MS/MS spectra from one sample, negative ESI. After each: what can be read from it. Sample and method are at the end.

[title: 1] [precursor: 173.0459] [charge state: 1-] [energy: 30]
59.014(1700)[C2H3O2-] 85.030(4348)[C4H5O2- loss of C3H4O3]
85.066(2090)[C5H9O- loss of C2O4] 101.025(1646)[C4H5O3- loss of C3H4O2]
111.046(7905)[C6H7O2- loss of CH2O3] 129.020(4219)[C5H5O4- loss of C2H4O]
129.056(10000)[C6H9O3- loss of CO2] 145.051(1555)[C6H9O4- loss of CO]
154.948(7324) 173.046(9507)[C7H9O5- (precursor)]
//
Ion C7H9O5-, likely [M-H]- of C7H10O5; structure open. It comes off at 76 s.
Candidates for C7H10O5 [M-H]-, with the chance of each: 0.30 2-Oxoheptanedioic acid, O=C(O)CCCCC(=O)C(=O)O; 0.05 C=C(C(=O)O)C(O)CCC(=O)O (in silico); 0.04 2-(2-oxoethyl)pentanedioic acid, O=CCC(CCC(=O)O)C(=O)O; 0.03 O=C(O)CCC1OC(=O)CC1O (in silico); 0.58 something else

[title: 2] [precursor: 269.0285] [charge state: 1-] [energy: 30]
70.982(3467) 160.039(3508)
201.041(10000)[C8H9O6- loss of CHNaO2]
//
Ion formula C9H10NaO8-; adduct and structure open. Another ion of the same compound would help confirm this. It comes off at 77 s.

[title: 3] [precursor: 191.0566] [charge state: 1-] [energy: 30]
85.030(1659)[C4H5O2-] 89.025(1132)[C3H5O3-]
101.025(3887)[C4H5O3- loss of C3H6O3] 103.041(814)[C4H7O3- loss of C3H4O3]
129.020(8530)[C5H5O4- loss of C2H6O2] 129.056(4253)[C6H9O3- loss of CH2O3]
145.051(844)[C6H9O4- loss of CH2O2] 147.031(1224)[C5H7O5- loss of C2H4O]
173.046(10000)[C7H9O5- loss of H2O] 191.056(7363)[C7H11O6- (precursor)]
//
Ion formula C7H11O6-; adduct and structure open. It comes off at 79 s.

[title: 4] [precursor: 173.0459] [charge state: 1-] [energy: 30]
59.014(1560)[C2H3O2-] 85.030(3772)[C4H5O2- loss of C3H4O3]
85.066(2147)[C5H9O- loss of C2O4] 101.025(1906)[C4H5O3- loss of C3H4O2]
111.045(8755)[C6H7O2- loss of CH2O3] 129.020(3696)[C5H5O4- loss of C2H4O]
129.056(9575)[C6H9O3- loss of CO2] 145.051(1851)[C6H9O4- loss of CO]
154.948(6494) 173.046(10000)[C7H9O5- (precursor)]
//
Ion C7H9O5-, likely [M-H]- of C7H10O5; structure open. It comes off at 80 s.
Candidates for C7H10O5 [M-H]-, with the chance of each: 0.30 2-Oxoheptanedioic acid, O=C(O)CCCCC(=O)C(=O)O; 0.05 C=C(C(=O)O)C(O)CCC(=O)O (in silico); 0.04 2-(2-oxoethyl)pentanedioic acid, O=CCC(CCC(=O)O)C(=O)O; 0.03 O=C(O)CCC1OC(=O)CC1O (in silico); 0.58 something else

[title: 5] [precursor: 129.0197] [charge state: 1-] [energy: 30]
57.035(3928)[C3H5O- loss of C2O3] 59.014(10000)[C2H3O2- loss of C3H2O2]
83.050(2605) 85.029(4824)[C4H5O2- loss of CO2]
85.066(3950)
//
Ion C5H5O4-, likely [M-H]- of C5H6O4; structure open. It comes off at 81 s.
Candidates for C5H6O4 [M-H]-, with the chance of each: 0.19 Itaconic acid, C=C(CC(=O)O)C(=O)O; 0.09 Acetylpyruvic acid, CC(=O)CC(=O)C(=O)O; 0.04 3-hydroxy-3-methyloxolane-2,5-dione, CC1(O)CC(=O)OC1=O; 0.04 O=C1CCC(C(=O)O)O1; 0.64 something else

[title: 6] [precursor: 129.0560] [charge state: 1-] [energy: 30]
57.035(4204)[C3H5O- loss of C3H4O2] 59.014(7676)[C2H3O2- loss of C4H6O]
63.972(3665) 85.030(4683)[C4H5O2- loss of C2H4O]
92.920(3184) 129.056(10000)[C6H9O3- (precursor)]
//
Ion C6H9O3-, likely [M-H]- of C6H10O3; structure open. It comes off at 81 s.
Candidates for C6H10O3 [M-H]-, with the chance of each: 0.24 4-Acetylbutyric acid, CC(=O)CCCC(=O)O; 0.07 3-hydroxy-4-methyloxolane-2-carbaldehyde, CC1COC(C=O)C1O; 0.05 3-hydroxy-3-methylpentanedial, CC(O)(CC=O)CC=O; 0.03 4,5-dimethyl-2,5-dihydrofuran-2,3-diol, CC1=C(O)C(O)OC1C; 0.61 something else

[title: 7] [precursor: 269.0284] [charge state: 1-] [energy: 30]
152.815(4819) 184.891(3770)
201.040(10000)[C8H9O6- loss of CHNaO2]
//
Ion formula C9H10NaO8-; adduct and structure open. Another ion of the same compound would help confirm this. It comes off at 81 s.

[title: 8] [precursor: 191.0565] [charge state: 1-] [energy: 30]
85.029(1383)[C4H5O2-] 89.025(1127)[C3H5O3-]
101.025(3762)[C4H5O3- loss of C3H6O3] 103.041(1047)[C4H7O3- loss of C3H4O3]
129.020(8481)[C5H5O4- loss of C2H6O2] 129.056(3484)[C6H9O3- loss of CH2O3]
145.051(992)[C6H9O4- loss of CH2O2] 147.030(1586)[C5H7O5- loss of C2H4O]
173.046(10000)[C7H9O5- loss of H2O] 191.057(7310)[C7H11O6- (precursor)]
//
Ion formula C7H11O6-; adduct and structure open. It comes off at 84 s.

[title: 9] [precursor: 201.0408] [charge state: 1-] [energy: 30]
59.014(3767)[C2H3O2-] 111.009(7373)[C5H3O3- loss of C3H6O3]
121.031(4050)[C7H5O2- loss of CH4O4] 146.820(2686)
201.042(10000)[C8H9O6- (precursor)]
//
Ion formula C8H9O6-; adduct and structure open. It comes off at 85 s.

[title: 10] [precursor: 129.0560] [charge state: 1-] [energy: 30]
57.035(5366)[C3H5O- loss of C3H4O2] 59.014(8721)[C2H3O2- loss of C4H6O]
69.069(3616) 73.090(3035)
85.067(4426)[C5H9O- loss of CO2] 96.018(3376)
129.056(10000)[C6H9O3- (precursor)]
//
Ion C6H9O3-, likely [M-H]- of C6H10O3; structure open. It comes off at 86 s.

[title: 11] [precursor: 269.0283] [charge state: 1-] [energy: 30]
51.080(4004) 111.010(5244)[C5H3O3-]
114.049(4280) 201.041(10000)[C8H9O6- loss of CHNaO2]
261.790(3994)
//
Ion formula C9H10NaO8-; adduct and structure open. Another ion of the same compound would help confirm this. It comes off at 86 s.

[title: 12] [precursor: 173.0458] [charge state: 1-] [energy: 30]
59.014(1359)[C2H3O2-] 85.030(3953)[C4H5O2- loss of C3H4O3]
85.066(1700)[C5H9O- loss of C2O4] 101.025(1729)[C4H5O3- loss of C3H4O2]
111.045(7866)[C6H7O2- loss of CH2O3] 129.020(4021)[C5H5O4- loss of C2H4O]
129.056(8926)[C6H9O3- loss of CO2] 145.051(1671)[C6H9O4- loss of CO]
154.948(6172) 173.046(10000)[C7H9O5- (precursor)]
//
Ion C7H9O5-, likely [M-H]- of C7H10O5; structure open. It comes off at 88 s.
Candidates for C7H10O5 [M-H]-, with the chance of each: 0.30 2-Oxoheptanedioic acid, O=C(O)CCCCC(=O)C(=O)O; 0.05 C=C(C(=O)O)C(O)CCC(=O)O (in silico); 0.04 2-(2-oxoethyl)pentanedioic acid, O=CCC(CCC(=O)O)C(=O)O; 0.03 O=C(O)CCC1OC(=O)CC1O (in silico); 0.58 something else

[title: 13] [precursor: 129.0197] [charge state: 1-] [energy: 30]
57.035(4592)[C3H5O- loss of C2O3] 59.014(10000)[C2H3O2- loss of C3H2O2]
85.029(3499)[C4H5O2- loss of CO2]
//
Ion C5H5O4-, likely [M-H]- of C5H6O4; structure open. It comes off at 88 s.
Candidates for C5H6O4 [M-H]-, with the chance of each: 0.24 Acetylpyruvic acid, CC(=O)CC(=O)C(=O)O; 0.76 something else

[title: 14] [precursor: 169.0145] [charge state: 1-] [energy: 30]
125.025(10000)[C6H5O3- loss of CO2] 125.098(453)
149.048(300) 169.015(6997)[C7H5O5- (precursor)]
//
Ion C7H5O5-, likely [M-H]- of C7H6O5; structure open. It comes off at 89 s.
Candidates for C7H6O5 [M-H]-, with the chance of each: 0.30 Phloroglucinol carboxylic acid, O=C(O)c1c(O)cc(O)cc1O; 0.10 Gallic acid, O=C(O)c1cc(O)c(O)c(O)c1; 0.60 something else

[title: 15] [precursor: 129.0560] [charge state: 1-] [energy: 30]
44.998(2559)[CHO2- loss of C5H8O] 57.035(3413)[C3H5O- loss of C3H4O2]
59.014(7778)[C2H3O2- loss of C4H6O] 114.965(2820)
129.056(10000)[C6H9O3- (precursor)]
//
Ion C6H9O3-, likely [M-H]- of C6H10O3; structure open. It comes off at 90 s.
Candidates for C6H10O3 [M-H]-, with the chance of each: 0.24 4-Acetylbutyric acid, CC(=O)CCCC(=O)O; 0.18 Mevalolactone, CC1(O)CCOC(=O)C1; 0.58 something else

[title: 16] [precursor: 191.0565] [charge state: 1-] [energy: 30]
85.030(1215)[C4H5O2-] 89.025(1346)[C3H5O3-]
101.025(4409)[C4H5O3- loss of C3H6O3] 103.041(831)[C4H7O3- loss of C3H4O3]
129.020(9219)[C5H5O4- loss of C2H6O2] 129.056(4546)[C6H9O3- loss of CH2O3]
145.051(1016)[C6H9O4- loss of CH2O2] 147.031(1715)[C5H7O5- loss of C2H4O]
173.046(10000)[C7H9O5- loss of H2O] 191.057(6763)[C7H11O6- (precursor)]
//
Ion formula C7H11O6-; adduct and structure open. It comes off at 92 s.

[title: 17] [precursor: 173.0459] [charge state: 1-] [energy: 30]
59.014(1394)[C2H3O2-] 85.030(4338)[C4H5O2- loss of C3H4O3]
85.066(1995)[C5H9O- loss of C2O4] 101.025(2047)[C4H5O3- loss of C3H4O2]
111.045(8677)[C6H7O2- loss of CH2O3] 129.020(3979)[C5H5O4- loss of C2H4O]
129.056(10000)[C6H9O3- loss of CO2] 145.051(1831)[C6H9O4- loss of CO]
154.948(6035) 173.046(9995)[C7H9O5- (precursor)]
//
Ion C7H9O5-, likely [M-H]- of C7H10O5; structure open. It comes off at 92 s.
Candidates for C7H10O5 [M-H]-, with the chance of each: 0.30 2-Oxoheptanedioic acid, O=C(O)CCCCC(=O)C(=O)O; 0.05 C=C(C(=O)O)C(O)CCC(=O)O (in silico); 0.04 2-(2-oxoethyl)pentanedioic acid, O=CCC(CCC(=O)O)C(=O)O; 0.03 O=C(O)CCC1OC(=O)CC1O (in silico); 0.58 something else

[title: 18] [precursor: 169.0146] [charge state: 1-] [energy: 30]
81.035(485)[C5H5O- loss of C2O4] 125.025(10000)[C6H5O3- loss of CO2]
125.097(359) 169.015(8159)[C7H5O5- (precursor)]
//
Ion C7H5O5-, likely [M-H]- of C7H6O5; structure open. It comes off at 93 s.
Candidates for C7H6O5 [M-H]-, with the chance of each: 0.30 Gallic acid, O=C(O)c1cc(O)c(O)c(O)c1; 0.23 Phloroglucinol carboxylic acid, O=C(O)c1c(O)cc(O)cc1O; 0.05 4-hydroxy-2-methyl-6-oxopyran-3-carboxylic acid, Cc1oc(=O)cc(O)c1C(=O)O; 0.03 2,3,5-Trihydroxybenzoic acid, O=C(O)c1cc(O)cc(O)c1O; 0.39 something else

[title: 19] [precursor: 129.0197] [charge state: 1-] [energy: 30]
57.035(4380)[C3H5O- loss of C2O3] 59.014(10000)[C2H3O2- loss of C3H2O2]
66.946(3040) 85.030(5103)[C4H5O2- loss of CO2]
85.066(6406)
//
Ion C5H5O4-, likely [M-H]- of C5H6O4; structure open. It comes off at 93 s.
Candidates for C5H6O4 [M-H]-, with the chance of each: 0.19 Itaconic acid, C=C(CC(=O)O)C(=O)O; 0.09 Acetylpyruvic acid, CC(=O)CC(=O)C(=O)O; 0.04 3-hydroxy-3-methyloxolane-2,5-dione, CC1(O)CC(=O)OC1=O; 0.04 O=C1CCC(C(=O)O)O1; 0.64 something else

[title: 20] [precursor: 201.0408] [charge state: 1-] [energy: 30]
59.014(2201)[C2H3O2-] 111.009(4878)[C5H3O3- loss of C3H6O3]
187.013(2976) 201.042(10000)[C8H9O6- (precursor)]
//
Ion formula C8H9O6-; adduct and structure open. It comes off at 94 s.
Candidates for C8H10O6 [M-H]-, with the chance of each: 0.16 [5-(2-hydroxyethyl)-2-oxo-1,3-dioxol-4-yl]methyl acetate, CC(=O)OCc1oc(=O)oc1CCO; 0.84 something else

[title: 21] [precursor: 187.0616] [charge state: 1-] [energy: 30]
62.073(6602) 85.029(6626)[C4H5O2-]
125.061(10000)[C7H9O2- loss of CH2O3] 125.097(9829)
143.071(7593)[C7H11O3- loss of CO2]
//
Ion C8H11O5-, likely [M-H]- of C8H12O5; structure open. It comes off at 94 s.

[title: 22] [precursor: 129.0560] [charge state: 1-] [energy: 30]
41.924(3508) 57.035(5728)[C3H5O- loss of C3H4O2]
59.014(10000)[C2H3O2- loss of C4H6O] 85.030(6694)[C4H5O2- loss of C2H4O]
85.066(5161)[C5H9O- loss of CO2] 129.056(9258)[C6H9O3- (precursor)]
//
Ion C6H9O3-, likely [M-H]- of C6H10O3; structure open. It comes off at 94 s.
Candidates for C6H10O3 [M-H]-, with the chance of each: 0.10 Mevalolactone, CC1(O)CCOC(=O)C1; 0.05 4-Acetylbutyric acid, CC(=O)CCCC(=O)O; 0.85 something else

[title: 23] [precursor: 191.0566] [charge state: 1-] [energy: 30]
85.030(1587)[C4H5O2-] 89.025(1311)[C3H5O3-]
101.025(4424)[C4H5O3- loss of C3H6O3] 103.041(1075)[C4H7O3- loss of C3H4O3]
129.020(8906)[C5H5O4- loss of C2H6O2] 129.056(4143)[C6H9O3- loss of CH2O3]
145.051(902)[C6H9O4- loss of CH2O2] 147.030(1626)[C5H7O5- loss of C2H4O]
173.046(10000)[C7H9O5- loss of H2O] 191.057(6953)[C7H11O6- (precursor)]
//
Ion formula C7H11O6-; adduct and structure open. It comes off at 96 s.

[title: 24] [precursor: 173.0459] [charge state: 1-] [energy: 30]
59.014(1465)[C2H3O2-] 85.030(4028)[C4H5O2- loss of C3H4O3]
85.066(1891)[C5H9O- loss of C2O4] 101.025(1732)[C4H5O3- loss of C3H4O2]
111.046(7974)[C6H7O2- loss of CH2O3] 129.020(4172)[C5H5O4- loss of C2H4O]
129.056(9238)[C6H9O3- loss of CO2] 145.051(1622)[C6H9O4- loss of CO]
154.948(5679) 173.046(10000)[C7H9O5- (precursor)]
//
Ion C7H9O5-, likely [M-H]- of C7H10O5; structure open. It comes off at 96 s.
Candidates for C7H10O5 [M-H]-, with the chance of each: 0.30 2-Oxoheptanedioic acid, O=C(O)CCCCC(=O)C(=O)O; 0.05 C=C(C(=O)O)C(O)CCC(=O)O (in silico); 0.04 2-(2-oxoethyl)pentanedioic acid, O=CCC(CCC(=O)O)C(=O)O; 0.03 O=C(O)CCC1OC(=O)CC1O (in silico); 0.58 something else

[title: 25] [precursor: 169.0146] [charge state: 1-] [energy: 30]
81.035(341) 125.025(10000)[C6H5O3- loss of CO2]
169.014(8096)[C7H5O5- (precursor)]
//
Ion C7H5O5-, likely [M-H]- of C7H6O5; structure open. It comes off at 97 s.
Candidates for C7H6O5 [M-H]-, with the chance of each: 0.30 Gallic acid, O=C(O)c1cc(O)c(O)c(O)c1; 0.23 Phloroglucinol carboxylic acid, O=C(O)c1c(O)cc(O)cc1O; 0.05 4-hydroxy-2-methyl-6-oxopyran-3-carboxylic acid, Cc1oc(=O)cc(O)c1C(=O)O; 0.03 2,3,5-Trihydroxybenzoic acid, O=C(O)c1cc(O)cc(O)c1O; 0.39 something else

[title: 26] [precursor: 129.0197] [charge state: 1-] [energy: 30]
57.035(3877)[C3H5O- loss of C2O3] 59.014(10000)[C2H3O2- loss of C3H2O2]
85.030(3787)[C4H5O2- loss of CO2]
//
Ion C5H5O4-, likely [M-H]- of C5H6O4; structure open. It comes off at 98 s.

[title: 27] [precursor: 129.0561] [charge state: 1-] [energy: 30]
57.035(6729)[C3H5O- loss of C3H4O2] 59.014(7065)[C2H3O2- loss of C4H6O]
85.050(3293) 85.066(5610)[C5H9O- loss of CO2]
129.056(10000)[C6H9O3- (precursor)]
//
Ion C6H9O3-, likely [M-H]- of C6H10O3; structure open. It comes off at 99 s.

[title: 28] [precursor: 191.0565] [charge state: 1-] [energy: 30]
85.030(1951)[C4H5O2-] 89.025(1506)[C3H5O3-]
101.025(3608)[C4H5O3- loss of C3H6O3] 103.040(922)[C4H7O3- loss of C3H4O3]
129.020(9990)[C5H5O4- loss of C2H6O2] 129.056(4287)[C6H9O3- loss of CH2O3]
145.051(1138)[C6H9O4- loss of CH2O2] 147.030(1605)[C5H7O5- loss of C2H4O]
173.046(10000)[C7H9O5- loss of H2O] 191.057(8022)[C7H11O6- (precursor)]
//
Ion formula C7H11O6-; adduct and structure open. It comes off at 100 s.

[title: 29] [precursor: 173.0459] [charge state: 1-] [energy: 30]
59.014(1493)[C2H3O2-] 85.030(4209)[C4H5O2- loss of C3H4O3]
85.066(1613)[C5H9O- loss of C2O4] 101.025(1964)[C4H5O3- loss of C3H4O2]
111.045(8003)[C6H7O2- loss of CH2O3] 129.020(4211)[C5H5O4- loss of C2H4O]
129.056(9697)[C6H9O3- loss of CO2] 145.051(1709)[C6H9O4- loss of CO]
154.948(5449) 173.046(10000)[C7H9O5- (precursor)]
//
Ion C7H9O5-, likely [M-H]- of C7H10O5; structure open. It comes off at 101 s.
Candidates for C7H10O5 [M-H]-, with the chance of each: 0.30 2-Oxoheptanedioic acid, O=C(O)CCCCC(=O)C(=O)O; 0.05 C=C(C(=O)O)C(O)CCC(=O)O (in silico); 0.04 2-(2-oxoethyl)pentanedioic acid, O=CCC(CCC(=O)O)C(=O)O; 0.03 O=C(O)CCC1OC(=O)CC1O (in silico); 0.58 something else

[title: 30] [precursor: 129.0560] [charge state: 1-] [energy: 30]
59.014(10000)[C2H3O2- loss of C4H6O] 85.030(5674)[C4H5O2- loss of C2H4O]
85.066(7222)[C5H9O- loss of CO2] 124.946(3037)
129.056(6704)[C6H9O3- (precursor)]
//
Ion C6H9O3-, likely [M-H]- of C6H10O3; structure open. It comes off at 103 s.

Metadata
Acquired on: Thermo Orbitrap Exploris 120
Group: psychrophile
Method: negative ion mode
Strain: isolate D73
Material: sterilized milk culture
Treatment: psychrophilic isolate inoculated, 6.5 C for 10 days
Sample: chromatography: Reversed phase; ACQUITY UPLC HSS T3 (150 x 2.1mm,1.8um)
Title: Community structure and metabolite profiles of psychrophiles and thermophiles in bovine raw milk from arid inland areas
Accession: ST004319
